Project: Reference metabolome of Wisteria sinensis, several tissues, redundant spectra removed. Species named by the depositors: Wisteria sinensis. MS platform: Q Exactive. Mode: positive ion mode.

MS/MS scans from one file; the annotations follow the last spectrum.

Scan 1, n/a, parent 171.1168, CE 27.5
1) {55.0551, 10%} [C4H7+]
2) {56.9655, 3%}
3) {57.0343, 2%}
4) {67.0550, 2%}
5) {69.0706, 3%} [C5H9+]
6) {72.0452, 21%}
7) {79.0549, 2%}
8) {81.0706, 1%}
9) {83.0863, 6%} [C6H11+]
10) {89.0716, 16%}
11) {91.0549, 9%} [C7H7+]
12) {93.0705, 2%}
13) {97.1014, 1%}
14) {105.0704, 4%} [C8H9+]
15) {111.0445, 2%}
16) {115.0546, 4%} [C9H7+]
17) {117.0700, 6%} [C9H9+]
18) {128.0622, 15%} [C10H8+•]
19) {129.0700, 70%} [C10H9+]
20) {130.0769, 3%}
21) {131.0856, 2%}
22) {139.0389, 2%}
23) {141.0695, 5%} [C11H9+]
24) {142.0777, 5%}
25) {143.0856, 40%} [C11H11+]
26) {156.0935, 14%} [C12H12+•]
27) {169.1012, 2%}
28) {171.1168, 100%} [precursor]
Scan 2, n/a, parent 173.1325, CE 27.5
1) {55.0551, 23%} [C4H7+]
2) {56.9656, 5%}
3) {67.0550, 4%} [C5H7+]
4) {72.9379, 14%}
5) {81.0707, 4%} [C6H9+]
6) {83.0498, 24%}
7) {90.9037, 4%}
8) {90.9482, 10%}
9) {91.0548, 11%} [C7H7+]
10) {101.0602, 17%}
11) {105.0703, 14%} [C8H9+]
12) {108.9586, 6%}
13) {111.0443, 16%}
14) {116.0623, 3%}
15) {117.0701, 9%} [C9H9+]
16) {119.0857, 16%} [C9H11+]
17) {129.0551, 15%}
18) {129.0699, 11%} [C10H9+]
19) {130.0782, 3%}
20) {131.0856, 82%} [C10H11+]
21) {143.0855, 25%} [C11H11+]
22) {144.0937, 8%}
23) {145.1012, 31%} [C11H13+]
24) {149.9612, 4%}
25) {155.0704, 16%}
26) {158.1091, 38%} [C12H14+•]
27) {167.9717, 6%}
28) {173.1326, 100%} [precursor]
Scan 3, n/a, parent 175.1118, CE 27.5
1) {56.9658, 2%}
2) {57.0344, 100%} [C3H5O+]
3) {79.0550, 2%}
4) {91.0548, 12%} [C7H7+]
5) {98.9847, 17%}
6) {105.0704, 8%} [C8H9+]
7) {117.0703, 4%}
8) {119.0858, 56%} [C9H11+]
9) {129.0700, 2%}
10) {133.1016, 11%} [C10H13+]
11) {142.0777, 3%}
12) {147.0438, 2%}
13) {147.0805, 4%}
14) {147.1169, 5%} [C11H15+]
15) {151.9401, 2%}
16) {157.1012, 3%}
17) {175.1119, 35%} [precursor]
Scan 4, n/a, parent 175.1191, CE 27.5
1) {60.0565, 14%}
2) {70.0660, 100%} [C4H8N+]
3) {72.0816, 4%} [C4H10N+]
4) {112.0761, 31%}
5) {116.0710, 17%} [C5H10NO2+ from *CCCC(N)C(=O)O]
6) {130.0976, 5%} [C5H12N3O+]
7) {158.0927, 3%} [C6H12N3O2+]
8) {175.1192, 8%} [precursor]
Scan 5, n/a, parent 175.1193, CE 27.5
1) {60.0565, 34%}
2) {70.0659, 100%} [C4H8N+]
3) {72.0815, 4%} [C4H10N+]
4) {84.0815, 13%}
5) {112.0874, 4%} [C5H10N3+]
6) {116.0710, 24%} [C5H10NO2+ from *CCCC(N)C(=O)O]
7) {130.0866, 4%}
8) {130.0977, 12%} [C5H12N3O+]
9) {158.0925, 6%} [C6H12N3O2+]
10) {175.1191, 18%} [precursor]
Scan 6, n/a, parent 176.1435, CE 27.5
1) {69.0707, 1%}
2) {78.0471, 1%}
3) {89.0392, 8%} [C7H5+]
4) {91.0549, 2%} [C7H7+]
5) {92.0581, 1%}
6) {93.0706, 1%}
7) {105.0703, 1%} [C8H9+]
8) {106.0419, 1%}
9) {106.0738, 1%}
10) {107.0860, 1%}
11) {117.0338, 15%}
12) {118.0654, 29%} [C8H8N+]
13) {119.0856, 2%} [C9H11+]
14) {120.0890, 3%}
15) {121.1014, 1%}
16) {132.0809, 9%} [C9H10N+]
17) {133.0886, 3%}
18) {133.1012, 1%}
19) {134.0365, 2%}
20) {134.0962, 1%} [C9H12N+]
21) {134.1049, 3%}
22) {135.0441, 1%}
23) {145.0285, 19%}
24) {146.0963, 9%} [C10H12N+]
25) {147.1050, 1%}
26) {149.0597, 5%}
27) {162.0310, 1%}
28) {176.1432, 100%} [precursor]
Scan 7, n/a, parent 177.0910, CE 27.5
1) {79.0549, 1%} [C6H7+]
2) {89.0392, 6%} [C7H5+]
3) {91.0548, 5%} [C7H7+]
4) {93.0705, 1%} [C7H9+]
5) {103.0549, 1%} [C8H7+]
6) {105.0701, 1%} [C8H9+]
7) {106.0416, 1%}
8) {107.0858, 1%} [C8H11+]
9) {115.0546, 4%} [C9H7+]
10) {116.0625, 4%} [C9H8+•]
11) {117.0338, 10%} [C8H5O+]
12) {117.0702, 13%} [C9H9+]
13) {119.0494, 2%} [C8H7O+]
14) {121.0650, 3%} [C8H9O+]
15) {121.1013, 1%} [C9H13+]
16) {133.0649, 3%} [C9H9O+]
17) {134.0368, 1%} [C8H6O2+•]
18) {134.0728, 5%} [C9H10O+•]
19) {135.0449, 1%} [C8H7O2+]
20) {135.0808, 2%} [C9H11O+]
21) {144.0571, 2%} [C10H8O+•]
22) {145.0285, 12%}
23) {145.0650, 2%} [C10H9O+]
24) {149.0598, 4%} [C9H9O2+]
25) {149.0962, 1%} [C10H13O+]
26) {161.0598, 1%} [C10H9O2+]
27) {162.0677, 15%} [C10H10O2+•]
28) {177.0910, 100%} [precursor]
Scan 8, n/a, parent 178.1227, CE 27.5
1) {118.0655, 11%} [C8H8N+]
2) {119.0733, 10%} [C8H9N+•]
3) {134.0965, 61%} [C9H12N+]
4) {135.0997, 2%}
5) {162.0917, 3%} [C10H12NO+]
6) {178.1227, 100%} [precursor]
Scan 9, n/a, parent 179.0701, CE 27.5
1) {55.0187, 8%} [C3H3O+]
2) {55.0551, 7%} [C4H7+]
3) {67.0550, 23%} [C5H7+]
4) {69.0707, 9%}
5) {79.0549, 11%} [C6H7+]
6) {81.0705, 13%} [C6H9+]
7) {83.0498, 14%} [C5H7O+]
8) {91.0547, 33%} [C7H7+]
9) {93.0703, 10%} [C7H9+]
10) {95.0497, 29%} [C6H7O+]
11) {95.0860, 35%} [C7H11+]
12) {105.0703, 23%} [C8H9+]
13) {107.0859, 10%} [C8H11+]
14) {109.0651, 11%} [C7H9O+]
15) {109.1015, 14%}
16) {119.0493, 33%} [C8H7O+]
17) {119.0858, 11%}
18) {121.1013, 10%}
19) {123.0442, 100%} [C7H7O2+]
20) {123.0806, 24%} [C8H11O+]
21) {133.0647, 7%} [C9H9O+]
22) {133.1012, 9%}
23) {137.0598, 9%} [C8H9O2+]
24) {147.0440, 32%} [C9H7O2+]
25) {151.0753, 43%} [C9H11O2+]
26) {151.1483, 11%}
27) {161.0598, 10%} [C10H9O2+]
28) {179.0704, 63%} [precursor]
Scan 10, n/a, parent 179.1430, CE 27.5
1) {55.0551, 19%} [C4H7+]
2) {57.0342, 5%} [C3H5O+]
3) {57.0706, 4%} [C4H9+]
4) {67.0551, 77%} [C5H7+]
5) {69.0342, 6%} [C4H5O+]
6) {69.0707, 15%} [C5H9+]
7) {71.0499, 7%} [C4H7O+]
8) {79.0548, 18%} [C6H7+]
9) {81.0340, 4%} [C5H5O+]
10) {81.0706, 61%} [C6H9+]
11) {83.0499, 5%} [C5H7O+]
12) {91.0548, 16%} [C7H7+]
13) {93.0704, 26%} [C7H9+]
14) {95.0496, 19%} [C6H7O+]
15) {95.0860, 100%} [C7H11+]
16) {105.0703, 15%} [C8H9+]
17) {107.0860, 12%} [C8H11+]
18) {109.0651, 12%} [C7H9O+]
19) {109.1016, 42%} [C8H13+]
20) {119.0857, 17%} [C9H11+]
21) {121.1015, 5%} [C9H13+]
22) {123.0807, 16%} [C8H11O+]
23) {133.1012, 7%} [C10H13+]
24) {135.1170, 6%} [C10H15+]
25) {137.0960, 19%} [C9H13O+]
26) {151.1483, 9%} [C11H19+]
27) {161.1325, 8%} [C12H17+]
28) {179.1431, 46%} [precursor]
Scan 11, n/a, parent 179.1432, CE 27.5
1) {55.0187, 15%} [C3H3O+]
2) {55.0551, 11%} [C4H7+]
3) {57.0344, 12%} [C3H5O+]
4) {67.0550, 48%} [C5H7+]
5) {69.0706, 14%} [C5H9+]
6) {79.0549, 35%} [C6H7+]
7) {81.0705, 100%} [C6H9+]
8) {83.0498, 10%} [C5H7O+]
9) {91.0548, 62%} [C7H7+]
10) {93.0704, 49%} [C7H9+]
11) {95.0496, 13%} [C6H7O+]
12) {95.0860, 88%} [C7H11+]
13) {97.0652, 23%} [C6H9O+]
14) {105.0703, 52%} [C8H9+]
15) {107.0859, 25%} [C8H11+]
16) {109.0651, 12%} [C7H9O+]
17) {109.1015, 14%} [C8H13+]
18) {119.0494, 35%}
19) {119.0857, 67%} [C9H11+]
20) {121.1013, 20%} [C9H13+]
21) {123.0807, 13%} [C8H11O+]
22) {133.1013, 42%} [C10H13+]
23) {135.1170, 32%} [C10H15+]
24) {137.0597, 15%}
25) {147.0442, 49%}
26) {161.0598, 13%}
27) {161.1325, 86%} [C12H17+]
28) {179.1430, 98%} [precursor]
Scan 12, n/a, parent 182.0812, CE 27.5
1) {56.9657, 8%}
2) {57.0342, 2%}
3) {85.0290, 2%}
4) {91.0548, 34%} [C7H7+]
5) {95.0497, 16%} [C6H7O+]
6) {97.0288, 2%}
7) {98.9758, 5%}
8) {108.0450, 2%}
9) {116.9861, 4%}
10) {119.0188, 4%}
11) {119.0494, 41%} [C8H7O+]
12) {122.0601, 3%}
13) {123.0443, 53%} [C7H7O2+]
14) {134.9965, 4%}
15) {136.0483, 3%}
16) {136.0757, 100%} [C8H10NO+]
17) {140.0708, 2%}
18) {147.0440, 18%} [C9H7O2+]
19) {164.0432, 6%}
20) {164.0703, 3%}
21) {165.0548, 26%} [C9H9O3+]
22) {177.0071, 3%}
23) {182.0807, 11%} [precursor]
Scan 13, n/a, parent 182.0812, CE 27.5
1) {65.0394, 6%} [C5H5+]
2) {67.0550, 21%} [C5H7+]
3) {69.0707, 6%} [C5H9+]
4) {79.0549, 26%} [C6H7+]
5) {81.0705, 37%} [C6H9+]
6) {84.0814, 27%} [C5H10N+]
7) {91.0548, 13%} [C7H7+]
8) {93.0578, 6%}
9) {95.0497, 36%} [C6H7O+]
10) {97.0654, 10%} [C6H9O+]
11) {108.0812, 55%} [C7H10N+]
12) {109.0651, 8%} [C7H9O+]
13) {110.0605, 6%} [C6H8NO+]
14) {116.9863, 6%}
15) {119.0495, 7%} [C8H7O+]
16) {122.0600, 7%} [C7H8NO+]
17) {123.0444, 22%} [C7H7O2+]
18) {125.0599, 26%} [C7H9O2+]
19) {126.0551, 29%} [C6H8NO2+]
20) {126.0915, 16%} [C7H12NO+]
21) {134.9967, 8%}
22) {136.0757, 100%} [C8H10NO+]
23) {140.0467, 7%}
24) {140.0816, 6%}
25) {142.0486, 10%}
26) {154.0862, 22%} [C8H12NO2+]
27) {164.0706, 77%} [C9H10NO2+]
28) {182.0811, 81%} [precursor]
Scan 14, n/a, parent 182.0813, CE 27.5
1) {56.9657, 2%}
2) {91.0548, 39%} [C7H7+]
3) {95.0496, 6%} [C6H7O+]
4) {109.0655, 2%} [C7H9O+]
5) {118.0653, 3%} [C8H8N+]
6) {119.0494, 40%} [C8H7O+]
7) {123.0443, 15%} [C7H7O2+]
8) {136.0758, 100%} [C8H10NO+]
9) {147.0440, 5%} [C9H7O2+]
10) {164.0427, 3%}
11) {165.0548, 7%} [C9H9O3+]
12) {182.0801, 4%} [precursor]
Scan 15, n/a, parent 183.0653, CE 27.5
1) {53.0395, 9%} [C4H5+]
2) {55.0187, 4%} [C3H3O+]
3) {56.9656, 3%}
4) {59.0613, 4%}
5) {65.0394, 5%} [C5H5+]
6) {67.0551, 10%} [C5H7+]
7) {70.0658, 2%}
8) {81.0706, 2%}
9) {91.0546, 3%}
10) {95.0497, 100%} [C6H7O+]
11) {95.0860, 2%}
12) {97.0286, 2%}
13) {105.0451, 5%}
14) {119.0497, 3%}
15) {123.0443, 75%} [C7H7O2+]
16) {123.0805, 2%}
17) {124.0760, 3%}
18) {125.0235, 4%} [C6H5O3+]
19) {125.0711, 2%}
20) {137.0600, 2%}
21) {140.0468, 30%} [C7H8O3+•]
22) {147.0439, 5%}
23) {155.0703, 18%} [C8H11O3+]
24) {183.0658, 7%} [precursor]
Scan 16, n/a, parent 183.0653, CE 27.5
1) {53.0395, 10%} [C4H5+]
2) {55.0187, 4%} [C3H3O+]
3) {59.0612, 4%}
4) {65.0394, 5%} [C5H5+]
5) {67.0551, 12%} [C5H7+]
6) {81.0341, 4%} [C5H5O+]
7) {81.0705, 4%}
8) {91.0548, 3%}
9) {93.0704, 3%}
10) {95.0497, 100%} [C6H7O+]
11) {95.0860, 5%}
12) {97.0654, 3%}
13) {98.9846, 3%}
14) {105.0340, 5%}
15) {105.0449, 4%}
16) {109.0654, 3%}
17) {109.0767, 3%}
18) {109.1014, 3%}
19) {119.0858, 5%}
20) {123.0443, 71%} [C7H7O2+]
21) {123.0806, 6%}
22) {125.0235, 5%} [C6H5O3+]
23) {127.0757, 5%}
24) {137.0599, 4%}
25) {137.0961, 5%}
26) {140.0469, 26%} [C7H8O3+•]
27) {155.0704, 18%} [C8H11O3+]
28) {183.0670, 10%} [precursor]
Scan 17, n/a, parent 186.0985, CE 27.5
1) {56.9656, 2%}
2) {70.0295, 7%} [C3H4NO+]
3) {70.0659, 5%} [C4H8N+]
4) {85.0290, 3%}
5) {98.0718, 8%} [C4H8N3+]
6) {99.0557, 2%}
7) {114.0553, 3%}
8) {117.0338, 2%}
9) {126.0663, 42%} [C5H8N3O+]
10) {139.0181, 5%}
11) {144.0768, 100%} [C5H10N3O2+]
12) {145.0285, 2%}
13) {163.0181, 4%}
14) {168.0883, 2%}
15) {169.0720, 26%} [C6H9N4O2+]
16) {181.0286, 10%}
17) {186.0986, 25%} [precursor]
Scan 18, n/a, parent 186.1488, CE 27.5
1) {55.0551, 9%} [C4H7+]
2) {56.0503, 4%} [C3H6N+]
3) {67.0550, 11%} [C5H7+]
4) {74.0244, 8%} [C2H4NO2+]
5) {81.0705, 22%} [C6H9+]
6) {97.1016, 3%}
7) {123.1170, 11%} [C9H15+]
8) {140.1433, 100%} [C9H18N+]
9) {141.1466, 2%}
10) {186.1488, 56%} [precursor]
Scan 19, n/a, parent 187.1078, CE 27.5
1) {54.0347, 2%}
2) {70.0660, 3%} [C4H8N+]
3) {81.0706, 1%}
4) {82.0659, 3%} [C5H8N+]
5) {83.0611, 5%} [C4H7N2+]
6) {84.0817, 3%}
7) {95.0610, 3%} [C5H7N2+]
8) {98.0607, 12%} [C5H8NO+]
9) {106.0657, 4%} [C7H8N+]
10) {108.0812, 3%} [C7H10N+]
11) {110.0605, 9%} [C6H8NO+]
12) {113.0003, 2%}
13) {113.0713, 16%} [C5H9N2O+]
14) {123.0920, 57%} [C7H11N2+]
15) {124.0759, 2%}
16) {125.1076, 31%} [C7H13N2+]
17) {128.0707, 2%}
18) {133.0762, 1%}
19) {134.0600, 1%}
20) {141.1021, 3%} [C7H13N2O+]
21) {151.0867, 30%} [C8H11N2O+]
22) {169.0973, 72%} [C8H13N2O2+]
23) {187.1079, 100%} [precursor]
Scan 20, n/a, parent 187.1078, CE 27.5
1) {56.0504, 2%} [C3H6N+]
2) {57.0344, 9%} [C3H5O+]
3) {70.0659, 16%} [C4H8N+]
4) {75.0448, 2%}
5) {82.0659, 1%}
6) {84.0815, 13%} [C5H10N+]
7) {98.0606, 50%} [C5H8NO+]
8) {100.0762, 3%} [C5H10NO+]
9) {113.0714, 2%}
10) {123.0920, 6%} [C7H11N2+]
11) {125.1076, 13%} [C7H13N2+]
12) {151.0867, 3%} [C8H11N2O+]
13) {169.0973, 10%} [C8H13N2O2+]
14) {187.1078, 100%} [precursor]
Scan 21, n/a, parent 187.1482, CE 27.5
1) {56.9656, 11%}
2) {67.0551, 12%} [C5H7+]
3) {79.0550, 9%} [C6H7+]
4) {81.0342, 7%}
5) {81.0706, 8%} [C6H9+]
6) {88.0223, 8%}
7) {91.0549, 22%} [C7H7+]
8) {93.0706, 7%} [C7H9+]
9) {105.0704, 33%} [C8H9+]
10) {107.0496, 6%}
11) {115.0546, 11%} [C9H7+]
12) {117.0702, 22%} [C9H9+]
13) {119.0860, 19%} [C9H11+]
14) {129.0699, 16%} [C10H9+]
15) {130.0779, 10%}
16) {131.0495, 13%}
17) {131.0858, 51%} [C10H11+]
18) {142.0779, 7%}
19) {143.0855, 12%} [C11H11+]
20) {144.0937, 12%} [C11H12+•]
21) {145.0649, 15%}
22) {145.1013, 100%} [C11H13+]
23) {154.0776, 6%}
24) {157.1013, 11%} [C12H13+]
25) {159.0811, 8%}
26) {159.1171, 41%} [C12H15+]
27) {169.1013, 10%}
28) {187.1482, 71%} [precursor]
Scan 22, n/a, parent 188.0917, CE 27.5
1) {59.0500, 3%}
2) {61.0293, 9%} [C2H5O2+]
3) {70.0297, 2%}
4) {82.0658, 3%}
5) {83.0499, 4%}
6) {84.0451, 100%} [C4H6NO+]
7) {85.0291, 19%} [C4H5O2+]
8) {87.0447, 5%} [C4H7O2+]
9) {110.0604, 4%}
10) {126.0551, 5%} [C6H8NO2+]
11) {128.0709, 6%} [C6H10NO2+]
12) {188.0924, 8%} [precursor]

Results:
1 (171.1168): Ion formula C13H15+; adduct and structure open.
2 (173.1325): Ion formula C13H17+; adduct and structure open.
Candidates, with the chance of each: 1,1,6-Trimethyl-1,2-dihydronaphthalene, Cc1ccc2c(c1)C=CCC2(C)C as [M+H]+, p=0.19; 4,6,7-trimethyl-1,2,3,4-tetrahydronaphthalen-1-ol, Cc1cc2c(cc1C)C(O)CCC2C as [M+H-H2O]+, p=0.09; 2,2,4,7-tetramethyl-1,3-dihydroinden-1-ol, Cc1ccc(C)c2c1CC(C)(C)C2O as [M+H-H2O]+, p=0.05; none of these, p=0.67
3 (175.1118): Ion formula C12H15O+; adduct and structure open.
4 (175.1191): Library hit: Arginine; C6H14N4O2; [M+H]+; N=C(N)NCCCC(N)C(=O)O. Belongs to Organic acids and derivatives > Carboxylic acids and derivatives.
5 (175.1193): Arginine, C6H14N4O2, [M+H]+, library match (level 2). SMILES N=C(N)NCCCC(N)C(=O)O. Compound class: Organic acids and derivatives / Carboxylic acids and derivatives.
6 (176.1435): Ion formula C12H18N+; adduct and structure open.
7 (177.0910): Ion formula C11H13O2+; adduct and structure open.
8 (178.1227): C11H16NO+; most likely C11H15NO as [M+H]+. No structure assigned.
9 (179.0701): Ion formula C10H11O3+; adduct and structure open.
10 (179.1430): Ion formula C12H19O+; adduct and structure open.
11 (179.1432): Ion formula C12H19O+; adduct and structure open.
Candidates for C12H18O [M+H]+, with the chance of each: 2-(cyclohexen-1-yl)cyclohexan-1-one, O=C1CCCCC1C1=CCCCC1, p=0.11; none of these, p=0.89
12 (182.0812): Neutral formula C9H11NO3 ([M+H]+); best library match Tyrosine, SMILES NC(Cc1ccc(O)cc1)C(=O)O. (Carboxylic acids and derivatives)
13 (182.0812): C9H12NO3+; most likely C9H11NO3 as [M+H]+. No structure assigned.
14 (182.0813): Neutral formula C9H11NO3 ([M+H]+); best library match Tyrosine, SMILES NC(Cc1ccc(O)cc1)C(=O)O. The isomer 3-Hydroxyphenylalanine (NC(Cc1cccc(O)c1)C(=O)O) fits about as well. (Carboxylic acids and derivatives)
15 (183.0653): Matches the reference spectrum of Syringaldehyde. Formula C9H10O4, ion [M+H]+, structure COc1cc(C=O)cc(OC)c1O. Belongs to Phenols.
16 (183.0653): Formula C9H10O4, ion [M+H]+. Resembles Syringaldehyde (COc1cc(C=O)cc(OC)c1O) but not peak for peak; possibly an isomer. Compound class: Benzenoids / Phenols.
17 (186.0985): Ion formula C6H12N5O2+; adduct and structure open.
18 (186.1488): Ion formula C10H20NO2+; adduct and structure open. Likely class: Carboxylic acids and derivatives.
Candidates for C10H19NO2 [M+H]+, with the chance of each: 2-aminodec-4-enoic acid, CCCCCC=CCC(N)C(=O)O, p=0.15; 5-pentylpyrrolidine-2-carboxylic acid, CCCCCC1CCC(C(=O)O)N1, p=0.09; 6-butylpiperidine-2-carboxylic acid, CCCCC1CCCC(C(=O)O)N1, p=0.04; none of these, p=0.72
19 (187.1078): C8H15N2O3+; most likely C8H14N2O3 as [M+H]+. No structure assigned.
20 (187.1078): Ion formula C8H15N2O3+; adduct and structure open. Likely class: Carboxylic acids and derivatives.
21 (187.1482): Ion formula C14H19+; adduct and structure open.
22 (188.0917): Ion formula C8H14NO4+; adduct and structure open. Likely class: Organooxygen compounds.
